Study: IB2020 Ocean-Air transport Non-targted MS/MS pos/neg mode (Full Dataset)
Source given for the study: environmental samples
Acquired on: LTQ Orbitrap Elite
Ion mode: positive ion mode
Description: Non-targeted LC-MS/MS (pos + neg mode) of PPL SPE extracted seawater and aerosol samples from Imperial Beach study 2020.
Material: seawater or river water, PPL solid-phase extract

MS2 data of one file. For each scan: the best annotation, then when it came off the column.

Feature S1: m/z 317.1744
317.1732 100 C19H25O4+ (precursor)
299.1629 10 C19H23O3+ (loss of H2O)
257.1526 8 C17H21O2+ (loss of C2H4O2)
299.1989 7
271.1684 6 C18H23O2+ (loss of CH2O2)
261.1108 5 C15H17O4+ (loss of C4H8)
243.1733 3 C17H23O+ (loss of C2H2O3)
137.0594 3 C8H9O2+ (loss of C11H16O2)
285.1842 3
281.1533 3 C19H21O2+ (loss of 2 H2O)
159.1162 3 C12H15+ (loss of C7H10O4)
271.2054 2
271.1301 2
243.1371 2 C16H19O2+ (loss of C3H6O2)
Composition C19H25O4+; not identified further. Retention 8.0 min.

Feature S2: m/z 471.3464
201.1632 100 C15H21+
219.1737 71 C15H23O+
187.1475 64 C14H19+
189.1632 52 C14H21+
407.3295 51 C29H43O+ (loss of CH2O2 + H2O)
161.1318 29 C12H17+
203.1781 29 C15H23+
435.3239 29 C30H43O2+ (loss of 2 H2O)
247.1682 28 C16H23O2+
95.0850 27 C7H11+
453.3401 23
175.1477 23 C13H19+
213.1626 22 C16H21+
215.1790 22 C16H23+
Composition C30H47O4+; not identified further. Likely class: Prenol lipids. Retention 7.6 min.

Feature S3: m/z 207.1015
189.0904 100 C12H13O2+ (loss of H2O)
207.0989 53 C12H15O3+ (precursor)
147.0800 14 C10H11O+ (loss of C2H4O2)
161.0955 9 C11H13O+ (loss of CH2O2)
147.1163 8
175.1110 6
189.1278 5
119.0848 5 C9H11+ (loss of C3H4O3)
165.0905 4 C10H13O2+ (loss of C2H2O)
133.1008 4 C10H13+ (loss of C2H2O3)
149.0956 4
161.1316 3
192.0923 3
151.0748 3 C9H11O2+ (loss of C3H4O)
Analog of Terrecyclic Acid (C=C1C(=O)CC2C3CCC(C(=O)O)C12CC3(C)C); mass difference -42.0470, -C3H6. So [M+H]+ of C12H14O3. The formula is firmer than the structure. Retention 8.2 min.

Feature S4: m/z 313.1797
313.1793 100 C20H25O3+ (precursor)
185.0954 95 C13H13O+ (loss of C7H12O2)
267.1735 20 C19H23O+ (loss of CH2O2)
211.1112 7 C15H15O+ (loss of C5H10O2)
197.0954 6 C14H13O+ (loss of C6H12O2)
295.1686 5 C20H23O2+ (loss of H2O)
253.1579 4 C18H21O+ (loss of C2H4O2)
249.1643 3
271.1311 3
171.1162 3
225.1631 3
145.0640 2
281.1530 2
239.1434 2
Composition C20H25O3+; not identified further. Retention 9.0 min.

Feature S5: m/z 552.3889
310.2004 100 C17H28NO4+
534.3770 99 C31H52NO6+ (loss of H2O)
552.3882 98 C31H54NO7+ (precursor)
236.1644 20 C14H22NO2+
516.3710 16
292.1906 15 C17H26NO3+
478.3503 15 C28H48NO5+ (loss of C3H6O2)
156.1012 11 C8H14NO2+
264.1942 8 C16H26NO2+
282.2045 7 C16H28NO3+
186.1108 7 C9H16NO3+
123.0796 6 C8H11O+
365.2629 5
460.3388 5 C28H46NO4+ (loss of C3H8O3)
Ion formula probably C31H54NO7+. Retention 7.9 min.

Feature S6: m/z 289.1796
289.1786 100 C18H25O3+ (precursor)
271.1683 38 C18H23O2+ (loss of H2O)
189.0902 17 C12H13O2+ (loss of C6H12O)
229.1574 12 C16H21O+ (loss of C2H4O2)
229.1214 12 C15H17O2+ (loss of C3H8O)
271.1319 11
162.1034 10 C11H14O+•
243.1732 10 C17H23O+ (loss of CH2O2)
253.1579 10 C18H21O+ (loss of 2 H2O)
243.1369 10 C16H19O2+ (loss of C2H6O)
177.0905 9 C11H13O2+ (loss of C7H12O)
215.1058 8 C14H15O2+ (loss of C4H10O)
175.0744 6 C11H11O2+ (loss of C7H14O)
201.1268 5 C14H17O+ (loss of C4H8O2)
Composition C18H25O3+; not identified further. Retention 7.2 min.

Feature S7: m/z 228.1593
210.1484 100 C12H20NO2+ (loss of H2O)
98.0230 55 C4H4NO2+ (loss of C8H18O)
210.1849 42
175.1469 28
226.0776 23
71.0850 19 C5H11+ (loss of C7H11NO3)
95.0847 18 C7H11+ (loss of C5H11NO3)
193.1582 17
Composition C12H22NO3+; not identified further. Retention 8.3 min.

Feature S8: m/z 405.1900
405.1875 100 C22H29O7+ (precursor)
373.1640 7 C21H25O6+ (loss of CH4O)
387.1759 6
373.1254 6
361.1963 5
341.1733 4 C21H25O4+ (loss of CH2O2 + H2O)
359.1788 4
369.1709 4
345.1684 4 C20H25O5+ (loss of C2H4O2)
387.2176 3
327.1599 3
267.1382 3
343.1875 3
285.1482 3 C18H21O3+ (loss of C4H8O4)
Composition C22H29O7+; not identified further. Retention 7.2 min.
Ranked candidates for C22H28O7 [M+H]+: COC(=O)C1CC(OC)C(=O)C2C1(C)CCC1C(=O)OC(c3ccoc3)CC12C (0.14) | something else (0.86)

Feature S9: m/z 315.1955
315.1934 100 C20H27O3+ (precursor)
297.1834 30 C20H25O2+ (loss of H2O)
269.1888 9 C19H25O+ (loss of CH2O2)
297.1480 7
255.1370 7 C17H19O2+ (loss of C3H8O)
269.1526 6 C18H21O2+ (loss of C2H6O)
255.1738 5 C18H23O+ (loss of C2H4O2)
241.1212 5 C16H17O2+ (loss of C4H10O)
213.1268 5 C15H17O+ (loss of C5H10O2)
279.1743 4 C20H23O+ (loss of 2 H2O)
135.0800 4 C9H11O+ (loss of C11H16O2)
159.1160 4 C12H15+ (loss of C8H12O3)
283.1682 4 C19H23O2+ (loss of CH4O)
287.1640 4 C18H23O3+ (loss of C2H4)
Composition C20H27O3+; not identified further. Retention 8.0 min.

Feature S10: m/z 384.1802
236.1639 100 C14H22NO2+ (loss of C8H4O3)
338.1741 22 C21H24NO3+ (loss of CH2O2)
226.0492 21 C13H8NO3+ (loss of C9H18O2)
124.0389 13 C6H6NO2+
149.0229 6 C8H5O3+
384.1813 4 C22H26NO5+ (precursor)
208.1687 3
71.0852 3
366.1697 1
57.0696 1
Composition C22H26NO5+; not identified further. Retention 8.4 min.

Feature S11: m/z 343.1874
143.0098 100 C2H8O5P+
243.0983 63 C8H20O6P+ (loss of C6H12O)
98.9836 47 H4O4P+
101.0955 41 C6H13O+
199.0723 33 C6H16O5P+ (loss of C8H16O2)
83.0850 33 C6H11+
57.0694 26 C4H9+
124.9993 25 C2H6O4P+
187.0359 14 C4H12O6P+ (loss of C10H20O)
343.1890 11 C14H32O7P+ (precursor)
55.0538 9 C4H7+
89.0591 8 C4H9O2+
169.0252 7 C4H10O5P+ (loss of C10H22O2)
185.0951 5 C13H13O+ (loss of CH19O6P)
Ion C14H32O7P+, likely [M+H]+ of C14H31O7P; structure open. Retention 7.3 min.
Ranked candidates for C14H31O7P [M+H]+: bis(2-butoxyethyl) 2-hydroxyethyl phosphate, CCCCOCCOP(=O)(OCCO)OCCOCCCC (0.30) | CCCCOCCOCCOP(=O)(O)OCCOCCCC (in silico) (0.11) | something else (0.59)

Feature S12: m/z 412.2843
112.0751 100 C6H10NO+
96.0802 83 C6H10N+
412.2846 72 C26H38NO3+ (precursor)
204.1012 55 C12H14NO2+
394.2737 43 C26H36NO2+ (loss of H2O)
269.1895 41 C19H25O+ (loss of C7H13NO2)
377.2704 30 C26H35NO+•
119.0851 24 C9H11+
93.0693 24 C7H9+
283.2048 24 C20H27O+ (loss of C6H11NO2)
147.1161 23 C11H15+
152.0701 22 C8H10NO2+
188.1065 21 C12H14NO+
159.1160 20 C12H15+
Composition C26H38NO3+; not identified further. Retention 8.3 min.

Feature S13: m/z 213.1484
127.0748 100 C7H11O2+ (loss of C5H10O)
195.1373 99 C12H19O2+ (loss of H2O)
213.1477 45 C12H21O3+ (precursor)
57.0695 23 C4H9+ (loss of C8H12O3)
139.0748 9 C8H11O2+ (loss of C4H10O)
171.1372 7 C10H19O2+ (loss of C2H2O)
185.0956 5
171.1167 4
185.1317 4
157.1005 4
149.1321 3
167.1428 3
83.0850 3
177.1268 3
Composition C12H21O3+; not identified further. Retention 7.6 min.

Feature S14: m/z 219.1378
219.1368 100 C14H19O2+ (precursor)
163.0748 3 C10H11O2+ (loss of C4H8)
173.1318 2 C13H17+ (loss of CH2O2)
159.1162 1 C12H15+ (loss of C2H4O2)
177.1271 1 C12H17O+ (loss of C2H2O)
201.1267 1 C14H17O+ (loss of H2O)
191.1420 1 C13H19O+ (loss of CO)
159.0799 1 C11H11O+ (loss of C3H8O)
177.0906 1 C11H13O2+ (loss of C3H6)
201.0906 1
191.1058 1 C12H15O2+ (loss of C2H4)
173.0951 1 C12H13O+ (loss of C2H6O)
145.1007 1 C11H13+ (loss of C3H6O2)
131.0847 1 C10H11+ (loss of C4H8O2)
Composition C14H19O2+; not identified further. Retention 7.8 min.

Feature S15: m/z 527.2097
367.1354 100 C16H24NaO8+ (loss of C7H12O4)
527.2067 88 C23H36NaO12+ (precursor)
381.1509 52 C17H26NaO8+ (loss of C6H10O4)
183.0623 14 C7H12NaO4+
359.1692 7 C17H27O8+ (loss of C6H9NaO4)
345.1536 5 C16H25O8+ (loss of C7H11NaO4)
169.0464 3
283.0777 3
185.0808 3
129.0541 3
161.0803 3
368.1394 2
143.0698 2
382.1556 1
Ion C23H36NaO12+, likely [M+Na]+ of C23H36O12; structure open. Retention 7.5 min.

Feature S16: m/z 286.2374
254.2107 100 C15H28NO2+ (loss of CH4O)
191.1789 12 C14H23+ (loss of C2H9NO3)
209.1893 11 C14H25O+ (loss of C2H7NO2)
208.2054 11 C14H26N+ (loss of C2H6O3)
226.2158 7 C14H28NO+ (loss of C2H4O2)
236.2000 5 C15H26NO+ (loss of CH6O2)
135.1163 4 C10H15+ (loss of C6H17NO3)
109.1006 4
95.0851 4
201.1632 4
121.1008 3
237.1840 3
255.1949 3
152.1429 3
Ion C16H32NO3+, likely [M+H]+ of C16H31NO3; structure open. Retention 8.9 min.

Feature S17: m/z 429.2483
125.0957 100 C8H13O+
189.1117 46 C9H17O4+
97.1007 40 C7H13+
203.1273 39 C10H19O4+
171.1012 18 C9H15O3+
153.0906 18 C9H13O2+
107.0851 16 C8H11+
135.0799 16 C9H11O+
227.1268 14 C12H19O4+
157.1217 9 C9H17O2+
83.0851 9 C6H11+
143.1064 9 C8H15O2+
111.0805 3
81.0694 3
Composition C22H37O8+; not identified further. Retention 8.0 min.

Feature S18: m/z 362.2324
210.1118 100 C11H16NO3+ (loss of C10H16O)
192.1013 99 C11H14NO2+ (loss of C10H18O2)
174.0907 27 C11H12NO+ (loss of C10H20O3)
362.2339 18 C21H32NO4+ (precursor)
344.2212 16 C21H30NO3+ (loss of H2O)
175.0747 6 C11H11O2+ (loss of C10H21NO2)
88.0388 4 C3H6NO2+
135.1161 4
129.0696 4
212.0908 3
133.0641 2
91.0534 2
105.0690 2
153.1270 1
Ion C21H32NO4+, likely [M+H]+ of C21H31NO4; structure open. Retention 8.1 min.

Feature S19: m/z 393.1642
293.0750 100 C9H19NaO7P+ (loss of C6H12O)
393.1624 70 C15H31NaO8P+ (precursor)
192.9866 37 C3H7NaO6P+
146.9812 32 C2H5NaO4P+
174.9760 12 C3H5NaO5P+
203.0436 10 C6H13NaO4P+ (loss of C9H18O4)
290.2444 2
335.2987 2
219.0023 1
191.1057 1
Ion C15H31NaO8P+, likely [M+Na]+ of C15H31O8P; structure open. Likely class: Organic phosphoric acids and derivatives. Retention 8.5 min.
Ranked candidates for C15H31O8P [M+Na]+: 2-[bis(2-butoxyethoxy)phosphoryloxy]ethyl formate, CCCCOCCOP(=O)(OCCOC=O)OCCOCCCC (0.20) | CCCCOCCOP(=O)(OCCOCCCC)OCC(=O)OC (in silico) (0.10) | something else (0.70)

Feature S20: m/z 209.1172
209.1163 100 C12H17O3+ (precursor)
153.0542 10 C8H9O3+ (loss of C4H8)
191.1060 8 C12H15O2+ (loss of H2O)
181.1218 8 C11H17O2+ (loss of CO)
111.0436 4 C6H7O2+ (loss of C6H10O)
163.1112 4 C11H15O+ (loss of CH2O2)
125.0592 3 C7H9O2+ (loss of C5H8O)
149.0957 2 C10H13O+ (loss of C2H4O2)
113.0594 1 C6H9O2+ (loss of C6H8O)
193.0853 1 C11H13O3+ (loss of CH4)
135.0435 1 C8H7O2+ (loss of C4H10O)
83.0487 1 C5H7O+ (loss of C7H10O2)
109.0279 1 C6H5O2+ (loss of C6H12O)
121.1008 1 C9H13+ (loss of C3H4O3)
Composition C12H17O3+; not identified further. Retention 8.1 min.

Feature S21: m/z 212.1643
212.1641 100 C12H22NO2+ (precursor)
166.1584 36 C11H20N+ (loss of CH2O2)
149.1319 34 C11H17+ (loss of CH5NO2)
184.1687 16 C11H22NO+ (loss of CO)
192.0562 16
167.1426 15 C11H19O+ (loss of CH3NO)
194.1532 8 C12H20NO+ (loss of H2O)
83.0851 6 C6H11+ (loss of C6H11NO2)
200.0619 5
159.1163 5 C12H15+ (loss of 2 H2O + NH3)
81.0693 5 C6H9+ (loss of C6H13NO2)
209.0368 4
121.1006 4 C9H13+ (loss of C3H9NO2)
177.1258 4 C12H17O+ (loss of H2O + NH3)
Composition C12H22NO2+; not identified further. Retention 7.3 min.

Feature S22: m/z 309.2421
277.2150 100 C18H29O2+ (loss of CH4O)
309.2411 55 C19H33O3+ (precursor)
165.1266 17 C11H17O+ (loss of C8H16O2)
165.0904 12 C10H13O2+ (loss of C9H20O)
95.0848 12 C7H11+
125.0952 9 C8H13O+ (loss of C11H20O2)
109.1005 8 C8H13+
291.1577 8
113.0953 8 C7H13O+ (loss of C12H20O2)
151.1105 8 C10H15O+ (loss of C9H18O2)
81.0692 7 C6H9+
121.1004 6 C9H13+ (loss of C10H20O3)
135.1162 6 C10H15+ (loss of C9H18O3)
85.1004 6 C6H13+
Composition C19H33O3+; not identified further. Retention 8.5 min.

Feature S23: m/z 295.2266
295.2259 100 C18H31O3+ (precursor)
277.2152 64 C18H29O2+ (loss of H2O)
151.1111 8 C10H15O+ (loss of C8H16O2)
99.0799 5 C6H11O+ (loss of C12H20O2)
221.1529 5 C14H21O2+ (loss of C4H10O)
179.1426 5 C12H19O+ (loss of C6H12O2)
121.1008 4 C9H13+ (loss of C9H18O3)
71.0851 4 C5H11+
249.2214 3
137.0957 3 C9H13O+ (loss of C9H18O2)
107.0849 3 C8H11+ (loss of C10H20O3)
93.0693 3 C7H9+
81.0694 3 C6H9+
95.0846 3 C7H11+
Ion C18H31O3+, likely [M+H]+ of C18H30O3; structure open. Retention 7.9 min.

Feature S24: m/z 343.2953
240.2316 100 C15H30NO+ (loss of C4H9NO2)
325.1772 2
297.1823 2
283.1697 2
325.2145 2
325.1421 1
297.1463 1
283.1333 1
255.1371 1
Composition C19H39N2O3+; not identified further. Likely class: Carboxylic acids and derivatives. Retention 7.5 min.

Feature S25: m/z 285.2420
285.2413 100 C17H33O3+ (precursor)
229.2153 13 C14H29O2+ (loss of C3H4O)
95.0849 11 C7H11+ (loss of C10H22O3)
71.0850 11 C5H11+
85.1006 10 C6H13+
109.1005 9 C8H13+ (loss of C9H20O3)
211.2047 7 C14H27O+ (loss of C3H6O2)
229.0851 7
57.0694 6 C4H9+
81.0693 5 C6H9+
123.1162 5 C9H15+ (loss of C8H18O3)
97.1006 4 C7H13+ (loss of C10H20O3)
111.1162 3 C8H15+ (loss of C9H18O3)
83.0850 3 C6H11+
Composition C17H33O3+; not identified further. Retention 8.8 min.

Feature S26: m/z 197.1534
197.1529 100 C12H21O2+ (precursor)
141.0905 44 C8H13O2+ (loss of C4H8)
57.0695 3 C4H9+ (loss of C8H12O2)
141.0542 2
179.1061 2
127.0749 1
Ion C12H21O2+, likely [M+H]+ of C12H20O2; structure open. Retention 8.8 min.

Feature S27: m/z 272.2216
240.1949 100 C14H26NO2+ (loss of CH4O)
226.1794 16 C13H24NO2+ (loss of C2H6O)
177.1631 14 C13H21+ (loss of C2H9NO3)
194.1896 11 C13H24N+ (loss of C2H6O3)
195.1736 10 C13H23O+ (loss of C2H7NO2)
212.2001 7 C13H26NO+ (loss of C2H4O2)
187.1474 5 C14H19+ (loss of CH11NO3)
222.1843 5 C14H24NO+ (loss of CH6O2)
121.1006 4
95.0849 3
241.1787 3
223.1685 3
163.1475 2
227.1996 2
Composition C15H30NO3+; not identified further. Retention 8.5 min.

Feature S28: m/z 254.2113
254.2109 100 C15H28NO2+ (precursor)
208.2054 39 C14H26N+ (loss of CH2O2)
191.1789 18 C14H23+ (loss of CH5NO2)
226.2157 16 C14H28NO+ (loss of CO)
209.1895 13 C14H25O+ (loss of CH3NO)
152.1429 12 C10H18N+ (loss of C5H10O2)
109.1007 12 C8H13+ (loss of C7H15NO2)
95.0851 11 C7H11+ (loss of C8H17NO2)
138.1274 9 C9H16N+ (loss of C6H12O2)
166.1586 8 C11H20N+ (loss of C4H8O2)
135.1165 8 C10H15+ (loss of C5H13NO2)
182.0146 8
121.1009 7 C9H13+ (loss of C6H15NO2)
236.2000 6 C15H26NO+ (loss of H2O)
Composition C15H28NO2+; not identified further. Retention 7.7 min.
